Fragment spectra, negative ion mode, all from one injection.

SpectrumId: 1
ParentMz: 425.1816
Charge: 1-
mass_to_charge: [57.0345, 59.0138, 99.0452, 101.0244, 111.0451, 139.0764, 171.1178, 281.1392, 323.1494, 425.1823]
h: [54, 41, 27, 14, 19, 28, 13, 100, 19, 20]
ann: ["C3H5O-", "C2H3O2-", "C5H7O2-", "C4H5O3-", "C6H7O2-", "C8H11O2-", "C13H15-", "C15H21O5-", null, "C21H29O9- precursor"]
Result: Ion C21H29O9-, likely [M-H]- of C21H30O9; structure open. Likely class: Prenol lipids. Estimated probability 0.97. CE 27.5.

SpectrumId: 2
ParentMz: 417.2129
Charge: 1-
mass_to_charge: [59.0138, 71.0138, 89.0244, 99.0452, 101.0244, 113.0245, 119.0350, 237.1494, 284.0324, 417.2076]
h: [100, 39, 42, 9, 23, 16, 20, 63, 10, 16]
ann: ["C2H3O2-", "C3H3O2-", "C3H5O3-", "C5H7O2-", "C4H5O3-", "C5H5O3-", "C4H7O4-", "C14H21O3-", null, null]
Result: Ion C20H33O9-, likely [M-H]- of C20H34O9; structure open. Estimated probability 0.97. CE 27.5.

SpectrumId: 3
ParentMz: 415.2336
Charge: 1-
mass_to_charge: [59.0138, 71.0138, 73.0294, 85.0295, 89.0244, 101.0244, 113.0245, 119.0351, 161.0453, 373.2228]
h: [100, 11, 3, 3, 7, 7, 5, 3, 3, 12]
ann: ["C2H3O2-", "C3H3O2-", null, null, "C3H5O3-", "C4H5O3-", "C5H5O3-", null, null, "C19H33O7- (loss of C2H2O)"]
Result: Ion formula C21H35O8-; adduct and structure open. Estimated probability 1.00. CE 27.5.

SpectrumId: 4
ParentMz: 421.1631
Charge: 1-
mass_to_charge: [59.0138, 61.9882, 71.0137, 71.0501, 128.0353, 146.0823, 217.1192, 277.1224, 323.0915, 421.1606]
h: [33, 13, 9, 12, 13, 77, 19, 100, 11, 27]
ann: ["C2H3O2-", null, "C3H3O2-", "C4H7O-", "C5H6NO3-", "C6H12NO3-", "C9H17N2O4-", "C11H21N2O4S-", "C11H19N2O7S- (loss of C6H10O)", null]
Result: Ion formula C17H29N2O8S-; adduct and structure open. Estimated probability 0.95. CE 27.5.

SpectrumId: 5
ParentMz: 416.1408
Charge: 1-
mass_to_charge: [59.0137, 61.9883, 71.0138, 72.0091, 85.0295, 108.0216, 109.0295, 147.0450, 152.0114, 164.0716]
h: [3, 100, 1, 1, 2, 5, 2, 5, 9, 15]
ann: [null, null, null, null, null, null, null, "C9H7O2-", null, "C9H10NO2-"]
Result: Precursor ion composition C14H26NO13-; no structure assigned. CE 27.5.

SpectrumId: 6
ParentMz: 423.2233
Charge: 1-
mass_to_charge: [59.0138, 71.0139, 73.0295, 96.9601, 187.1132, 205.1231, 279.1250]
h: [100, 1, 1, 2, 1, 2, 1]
ann: ["C2H3O2-", null, null, null, null, null, null]
Result: The ion is best explained as C19H35O10-. CE 27.5.

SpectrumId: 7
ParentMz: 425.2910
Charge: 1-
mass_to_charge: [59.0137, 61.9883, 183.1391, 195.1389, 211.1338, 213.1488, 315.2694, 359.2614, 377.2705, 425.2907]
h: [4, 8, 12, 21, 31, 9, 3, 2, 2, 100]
ann: ["C2H3O2-", null, "C11H19O2-", "C12H19O2-", "C12H19O3-", null, "C22H35O-", null, "C23H37O4- (loss of CH4O2)", "C24H41O6- precursor"]
Result: Ion formula C24H41O6-; adduct and structure open. Likely class: Fatty Acyls. Estimated probability 0.99. CE 27.5.

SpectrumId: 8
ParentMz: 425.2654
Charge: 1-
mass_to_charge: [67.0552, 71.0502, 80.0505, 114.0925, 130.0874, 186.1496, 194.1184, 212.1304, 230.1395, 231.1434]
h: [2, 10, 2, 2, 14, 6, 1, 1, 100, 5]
ann: [null, "C4H7O-", null, null, "C6H12NO2-", "C10H20NO2-", null, null, "C11H20NO4-", null]
Result: Ion C22H37N2O6-, likely [M-H]- of C22H38N2O6; structure open. Likely class: Peptidomimetics. Estimated probability 0.95. CE 27.5.
Chance of each structure for C22H38N2O6 [M-H]-: Angolide, CCC(C)C1N=C(O)C(C(C)C)OC(=O)C(C(C)CC)N=C(O)C(C(C)C)OC1=O (34%); CC(C)CC1NC(=O)C(C(C)C)OC(=O)C(CC(C)C)NC(=O)C(C(C)C)OC1=O (in silico) (6%); CC(C)C1OC(=O)C(C(C)C)N(C)C(=O)C(C(C)C)OC(=O)C(C(C)C)N(C)C1=O (6%); not listed (54%)

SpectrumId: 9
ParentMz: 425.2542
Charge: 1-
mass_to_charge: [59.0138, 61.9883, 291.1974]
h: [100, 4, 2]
ann: ["C2H3O2-", null, null]
Result: Ion formula C23H37O7-; adduct and structure open. Estimated probability 0.97. CE 27.5.

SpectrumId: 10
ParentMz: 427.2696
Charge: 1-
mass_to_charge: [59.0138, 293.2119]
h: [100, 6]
ann: ["C2H3O2-", "C18H29O3-"]
Result: Ion formula C23H39O7-; adduct and structure open. Estimated probability 0.98. CE 27.5.

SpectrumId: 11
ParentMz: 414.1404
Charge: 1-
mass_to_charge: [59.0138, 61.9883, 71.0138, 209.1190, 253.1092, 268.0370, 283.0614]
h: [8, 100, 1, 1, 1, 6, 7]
ann: ["C2H3O2-", null, null, null, null, null, "C16H11O5-"]
Result: Level 4: C18H24NO10-. CE 27.5.

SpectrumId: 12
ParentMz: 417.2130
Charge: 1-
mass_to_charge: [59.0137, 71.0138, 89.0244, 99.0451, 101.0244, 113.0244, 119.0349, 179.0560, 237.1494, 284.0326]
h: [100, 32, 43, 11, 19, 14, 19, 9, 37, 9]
ann: ["C2H3O2-", "C3H3O2-", "C3H5O3-", "C5H7O2-", "C4H5O3-", "C5H5O3-", "C4H7O4-", "C6H11O6-", "C14H21O3-", null]
Result: Ion C20H33O9-, likely [M-H]- of C20H34O9; structure open. Estimated probability 0.98. CE 27.5.

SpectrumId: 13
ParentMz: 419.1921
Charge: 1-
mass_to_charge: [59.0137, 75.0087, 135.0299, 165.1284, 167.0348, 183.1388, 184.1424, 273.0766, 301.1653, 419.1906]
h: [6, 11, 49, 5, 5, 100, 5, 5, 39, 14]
ann: ["C2H3O2-", "C2H3O3-", "C4H7O5-", "C11H17O-", "C8H7O4-", "C11H19O2-", null, null, "C15H25O6-", "C19H31O10- precursor"]
Result: Ion formula C19H31O10-; adduct and structure open. Estimated probability 0.99. CE 27.5.

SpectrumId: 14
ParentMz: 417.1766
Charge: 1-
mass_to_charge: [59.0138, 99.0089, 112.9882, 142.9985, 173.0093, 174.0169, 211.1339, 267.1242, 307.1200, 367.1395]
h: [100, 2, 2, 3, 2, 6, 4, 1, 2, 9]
ann: ["C2H3O2-", null, null, null, null, null, null, null, null, "C18H23O8- (loss of CH6O2)"]
Result: Ion formula C19H29O10-; adduct and structure open. Estimated probability 0.99. CE 27.5.

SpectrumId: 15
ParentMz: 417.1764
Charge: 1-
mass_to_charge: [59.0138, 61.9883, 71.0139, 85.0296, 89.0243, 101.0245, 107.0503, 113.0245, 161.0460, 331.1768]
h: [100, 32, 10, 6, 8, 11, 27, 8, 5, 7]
ann: ["C2H3O2-", null, "C3H3O2-", "C4H5O2-", "C3H5O3-", "C4H5O3-", "C7H7O-", "C5H5O3-", "C6H9O5-", "C16H27O7- (loss of C3H2O3)"]
Result: Ion formula C19H29O10-; adduct and structure open. Estimated probability 1.00. CE 27.5.

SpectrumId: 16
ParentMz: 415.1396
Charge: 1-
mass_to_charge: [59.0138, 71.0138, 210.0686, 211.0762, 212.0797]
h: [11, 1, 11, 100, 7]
ann: ["C2H3O2-", null, "C14H10O2-•", "C14H11O2-", null]
Result: Ion C22H23O8-, likely [M-H]- of C22H24O8; structure open. Likely class: Stilbenes. Estimated probability 0.99. CE 27.5.

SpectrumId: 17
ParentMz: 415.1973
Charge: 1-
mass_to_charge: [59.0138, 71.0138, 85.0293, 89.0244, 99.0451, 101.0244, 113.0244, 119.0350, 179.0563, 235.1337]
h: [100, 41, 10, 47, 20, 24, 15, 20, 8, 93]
ann: ["C2H3O2-", "C3H3O2-", "C4H5O2-", "C3H5O3-", "C5H7O2-", "C4H5O3-", "C5H5O3-", "C4H7O4-", null, "C14H19O3-"]
Result: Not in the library, but it fragments like 12:4+3O fatty acyl hexoside (O=C(O)CC1CCC(=O)C1CC=CCCOC1OC(CO)C(O)C(O)C1O) offset by +28.0313 = +C2H4. (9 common, 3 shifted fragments) Ion C20H31O9-, neutral C20H32O9. The link is tentative. CE 27.5.

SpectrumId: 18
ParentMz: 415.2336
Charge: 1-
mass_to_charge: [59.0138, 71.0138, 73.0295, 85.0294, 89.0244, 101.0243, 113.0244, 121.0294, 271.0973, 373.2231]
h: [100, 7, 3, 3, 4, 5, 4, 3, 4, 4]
ann: ["C2H3O2-", "C3H3O2-", null, null, null, "C4H5O3-", null, null, null, "C19H33O7- (loss of C2H2O)"]
Result: Ion formula C21H35O8-; adduct and structure open. Estimated probability 1.00. CE 27.5.

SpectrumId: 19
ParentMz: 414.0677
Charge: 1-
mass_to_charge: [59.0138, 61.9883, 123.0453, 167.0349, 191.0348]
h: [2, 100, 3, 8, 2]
ann: [null, null, null, "C8H7O4-", null]
Result: Formula only (level 4): ion C16H16NO12-; adduct uncertain. CE 27.5.

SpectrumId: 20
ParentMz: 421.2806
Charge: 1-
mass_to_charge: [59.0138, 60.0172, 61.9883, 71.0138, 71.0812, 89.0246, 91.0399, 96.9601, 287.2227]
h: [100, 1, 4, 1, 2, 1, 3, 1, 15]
ann: ["C2H3O2-", null, null, null, null, null, null, null, "C16H31O4-"]
Result: Best ion formula, uncertain: C21H41O8-. Estimated probability 0.70. CE 27.5.

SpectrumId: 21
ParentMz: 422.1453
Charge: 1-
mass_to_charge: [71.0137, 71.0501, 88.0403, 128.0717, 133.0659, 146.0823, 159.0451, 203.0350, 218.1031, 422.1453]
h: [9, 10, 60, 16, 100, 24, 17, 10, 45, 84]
ann: ["C3H3O2-", "C4H7O-", "C3H6NO2-", "C6H10NO2-", "C9H9O-", "C6H12NO3-", "C10H7O2-", "C11H7O4-", "C9H16NO5-", "C20H24NO9- precursor"]
Result: Best ion formula, uncertain: C20H24NO9-. Estimated probability 0.83. CE 27.5.

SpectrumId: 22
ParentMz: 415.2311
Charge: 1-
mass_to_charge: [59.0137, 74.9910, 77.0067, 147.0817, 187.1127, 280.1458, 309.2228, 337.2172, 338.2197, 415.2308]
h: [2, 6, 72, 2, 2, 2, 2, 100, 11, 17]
ann: [null, "C2H3OS-", "C2H5OS-", null, null, null, null, "C23H29O2- (loss of C2H6OS)", null, "C25H35O3S- precursor"]
Result: Ion formula C25H35O3S-; adduct and structure open. Estimated probability 0.92. CE 27.5.

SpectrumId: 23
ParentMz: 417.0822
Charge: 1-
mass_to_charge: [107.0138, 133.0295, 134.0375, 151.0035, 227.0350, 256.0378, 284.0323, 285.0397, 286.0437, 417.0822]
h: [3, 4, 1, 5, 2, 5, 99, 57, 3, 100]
ann: [null, null, null, null, null, null, "C15H8O6-•", null, null, "C20H17O10- precursor"]
Result: Ion C20H17O10-, likely [M-H]- of C20H18O10; structure open. Likely class: Flavonoids. Estimated probability 0.99. CE 27.5.
Chance of each structure for C20H18O10 [M-H]-: O=c1cc(-c2ccc(O)c(O)c2)oc2cc(OC3OC(CO)C(O)C3O)cc(O)c12 (19%); O=c1cc(-c2ccc(O)c(O)c2)oc2cc(OC3OCC(O)C(O)C3O)cc(O)c12 (4%); not listed (77%)

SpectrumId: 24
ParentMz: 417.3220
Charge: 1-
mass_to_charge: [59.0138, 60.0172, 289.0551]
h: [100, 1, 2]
ann: ["C2H3O2-", null, null]
Result: Ion formula C23H45O6-; adduct and structure open. Estimated probability 0.96. CE 27.5.

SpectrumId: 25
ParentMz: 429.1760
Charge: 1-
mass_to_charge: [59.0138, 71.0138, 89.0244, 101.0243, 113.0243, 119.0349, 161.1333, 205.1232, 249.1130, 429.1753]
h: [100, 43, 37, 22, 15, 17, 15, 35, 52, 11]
ann: ["C2H3O2-", "C3H3O2-", "C3H5O3-", "C4H5O3-", "C5H5O3-", "C4H7O4-", null, "C13H17O2-", "C14H17O4-", "C20H29O10- precursor"]
Result: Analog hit: 12:4+3O fatty acyl hexoside | O=C(O)CC1CCC(=O)C1CC=CCCOC1OC(CO)C(O)C(O)C1O | [M-H]- | delta +42.0106 | +C2H2O. (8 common, 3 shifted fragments) Likely C20H30O10, observed as [M-H]-. Most simply an acetyl group added, position undetermined. The scaffold is a hypothesis. CE 27.5.

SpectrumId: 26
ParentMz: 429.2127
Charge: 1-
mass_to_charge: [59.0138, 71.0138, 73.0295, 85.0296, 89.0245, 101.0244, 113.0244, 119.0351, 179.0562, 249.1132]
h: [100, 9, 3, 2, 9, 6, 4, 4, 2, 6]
ann: ["C2H3O2-", "C3H3O2-", null, null, "C3H5O3-", "C4H5O3-", null, "C4H7O4-", null, "C14H17O4-"]
Result: Ion C21H33O9-, likely [M-H]- of C21H34O9; structure open. Estimated probability 0.74. CE 27.5.

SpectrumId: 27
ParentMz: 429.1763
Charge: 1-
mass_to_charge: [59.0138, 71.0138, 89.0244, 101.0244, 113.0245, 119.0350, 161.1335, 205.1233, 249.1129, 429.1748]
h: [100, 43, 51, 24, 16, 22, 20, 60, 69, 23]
ann: ["C2H3O2-", "C3H3O2-", "C3H5O3-", "C4H5O3-", "C5H5O3-", "C4H7O4-", null, "C13H17O2-", "C14H17O4-", "C20H29O10- precursor"]
Result: Level 3: related to the [M-H]- ion of 12:4+3O fatty acyl hexoside, O=C(O)CC1CCC(=O)C1CC=CCCOC1OC(CO)C(O)C(O)C1O, with +C2H2O (+42.0106 Da). (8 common, 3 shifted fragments) Likely C20H30O10, observed as [M-H]-. Likely change: an acetyl group added. The scaffold is a hypothesis. CE 27.5.

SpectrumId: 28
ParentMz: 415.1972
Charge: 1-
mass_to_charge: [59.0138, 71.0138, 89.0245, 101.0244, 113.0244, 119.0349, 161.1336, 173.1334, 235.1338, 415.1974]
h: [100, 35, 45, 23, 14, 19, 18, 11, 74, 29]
ann: ["C2H3O2-", "C3H3O2-", "C3H5O3-", "C4H5O3-", "C5H5O3-", "C4H7O4-", null, null, "C14H19O3-", "C20H31O9- precursor"]
Result: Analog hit: 12:4+3O fatty acyl hexoside | O=C(O)CC1CCC(=O)C1CC=CCCOC1OC(CO)C(O)C(O)C1O | [M-H]- | delta +28.0313 | +C2H4. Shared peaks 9, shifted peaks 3. Ion C20H31O9-, neutral C20H32O9. The link is tentative. CE 27.5.

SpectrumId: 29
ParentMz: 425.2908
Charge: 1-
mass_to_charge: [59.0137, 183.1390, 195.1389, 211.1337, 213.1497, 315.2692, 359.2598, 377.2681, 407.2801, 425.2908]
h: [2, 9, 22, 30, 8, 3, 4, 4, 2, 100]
ann: ["C2H3O2-", "C11H19O2-", "C12H19O2-", "C12H19O3-", "C12H21O3-", "C22H35O-", "C23H35O3- (loss of CH6O3)", null, "C24H39O5- (loss of H2O)", "C24H41O6- precursor"]
Result: Ion formula C24H41O6-; adduct and structure open. Likely class: Fatty Acyls. Estimated probability 0.99. CE 27.5.

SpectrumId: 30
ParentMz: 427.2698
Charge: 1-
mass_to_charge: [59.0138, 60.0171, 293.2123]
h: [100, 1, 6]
ann: ["C2H3O2-", null, "C18H29O3-"]
Result: Ion formula C23H39O7-; adduct and structure open. Estimated probability 0.98. CE 27.5.

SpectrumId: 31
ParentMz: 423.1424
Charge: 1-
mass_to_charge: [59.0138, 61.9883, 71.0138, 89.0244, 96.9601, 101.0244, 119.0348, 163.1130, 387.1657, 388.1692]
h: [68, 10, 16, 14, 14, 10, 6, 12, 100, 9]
ann: ["C2H3O2-", null, "C3H3O2-", "C3H5O3-", null, "C4H5O3-", "C4H7O4-", "C11H15O-", "C18H27O9- (loss of HCl)", null]
Result: Ion formula C18H28ClO9-; adduct and structure open. Estimated probability 0.94. CE 27.5.

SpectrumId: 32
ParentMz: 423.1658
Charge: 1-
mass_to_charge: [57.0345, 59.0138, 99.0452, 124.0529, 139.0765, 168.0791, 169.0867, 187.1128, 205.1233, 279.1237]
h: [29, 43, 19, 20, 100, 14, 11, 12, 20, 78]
ann: ["C3H5O-", "C2H3O2-", "C5H7O2-", "C7H8O2-•", "C8H11O2-", "C9H12O3-•", "C9H13O3-", "C13H15O-", "C13H17O2-", "C15H19O5-"]
Result: Ion C21H27O9-, likely [M-H]- of C21H28O9; structure open. Likely class: Prenol lipids. Estimated probability 1.00. CE 27.5.
Chance of each structure for C21H28O9 [M-H]-: CC(C=CC1(O)C(C)=CC(=O)CC1(C)COC(=O)CC(C)(O)CC(=O)O)=CC(=O)O (21%); CC(C=CC1(O)C(C)=CC(=O)CC1(C)CO)=CC(=O)OC(C)(CC(=O)O)CC(=O)O (7%); not listed (72%)

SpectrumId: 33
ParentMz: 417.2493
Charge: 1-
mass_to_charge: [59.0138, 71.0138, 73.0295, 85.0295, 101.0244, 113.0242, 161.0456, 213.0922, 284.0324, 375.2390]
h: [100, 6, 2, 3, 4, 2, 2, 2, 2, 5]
ann: ["C2H3O2-", "C3H3O2-", null, null, "C4H5O3-", null, null, null, null, "C19H35O7- (loss of C2H2O)"]
Result: Ion C21H37O8-, likely [M-H]- of C21H38O8; structure open. Estimated probability 0.91. CE 27.5.

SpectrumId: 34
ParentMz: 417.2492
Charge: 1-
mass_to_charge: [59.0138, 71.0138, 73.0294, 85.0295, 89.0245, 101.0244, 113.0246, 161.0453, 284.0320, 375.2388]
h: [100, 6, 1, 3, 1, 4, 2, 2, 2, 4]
ann: ["C2H3O2-", "C3H3O2-", null, null, null, "C4H5O3-", null, null, null, "C19H35O7- (loss of C2H2O)"]
Result: Ion C21H37O8-, likely [M-H]- of C21H38O8; structure open. Estimated probability 0.91. CE 27.5.

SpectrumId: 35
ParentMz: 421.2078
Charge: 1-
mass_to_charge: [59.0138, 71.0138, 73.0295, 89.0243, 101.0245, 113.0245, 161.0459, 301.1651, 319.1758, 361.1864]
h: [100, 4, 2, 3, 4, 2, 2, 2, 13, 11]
ann: ["C2H3O2-", "C3H3O2-", null, null, "C4H5O3-", null, null, null, "C15H27O7-", "C17H29O8- (loss of C2H4O2)"]
Result: Ion formula C19H33O10-; adduct and structure open. Estimated probability 0.99. CE 27.5.

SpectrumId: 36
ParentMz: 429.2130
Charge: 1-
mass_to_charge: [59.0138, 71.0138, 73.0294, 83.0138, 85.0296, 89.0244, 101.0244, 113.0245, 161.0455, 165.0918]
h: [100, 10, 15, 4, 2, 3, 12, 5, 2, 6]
ann: ["C2H3O2-", "C3H3O2-", "C3H5O2-", "C4H3O2-", null, null, "C4H5O3-", "C5H5O3-", null, "C10H13O2-"]
Result: Ion C21H33O9-, likely [M-H]- of C21H34O9; structure open. Estimated probability 0.72. CE 27.5.

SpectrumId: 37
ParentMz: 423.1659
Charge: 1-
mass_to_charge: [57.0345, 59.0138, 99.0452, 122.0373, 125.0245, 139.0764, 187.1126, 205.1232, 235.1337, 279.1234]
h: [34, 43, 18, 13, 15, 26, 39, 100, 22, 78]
ann: ["C3H5O-", "C2H3O2-", "C5H7O2-", "C7H6O2-•", "C6H5O3-", "C8H11O2-", "C13H15O-", "C13H17O2-", "C14H19O3-", "C15H19O5-"]
Result: Ion C21H27O9-, likely [M-H]- of C21H28O9; structure open. Likely class: Prenol lipids. Estimated probability 0.98. CE 27.5.
Chance of each structure for C21H28O9 [M-H]-: CC(C=CC1(O)C(C)=CC(=O)CC1(C)COC(=O)CC(C)(O)CC(=O)O)=CC(=O)O (21%); CC(C=CC1(O)C(C)=CC(=O)CC1(C)CO)=CC(=O)OC(C)(CC(=O)O)CC(=O)O (7%); not listed (72%)

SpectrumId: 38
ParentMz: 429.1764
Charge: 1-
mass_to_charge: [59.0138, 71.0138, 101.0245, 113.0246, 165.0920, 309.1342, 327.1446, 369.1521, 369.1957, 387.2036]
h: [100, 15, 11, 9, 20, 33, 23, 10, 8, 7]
ann: ["C2H3O2-", "C3H3O2-", "C4H5O3-", "C5H5O3-", "C10H13O2-", "C16H21O6-", "C16H23O7-", null, null, null]
Result: Ion formula C20H29O10-; adduct and structure open. Estimated probability 0.97. CE 27.5.

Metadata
Source given for the study: Robinia pseudoacacia
Mass spectrometer: Q Exactive
Dataset: Reference metabolome of Robinia pseudoacacia, several tissues, redundant spectra removed
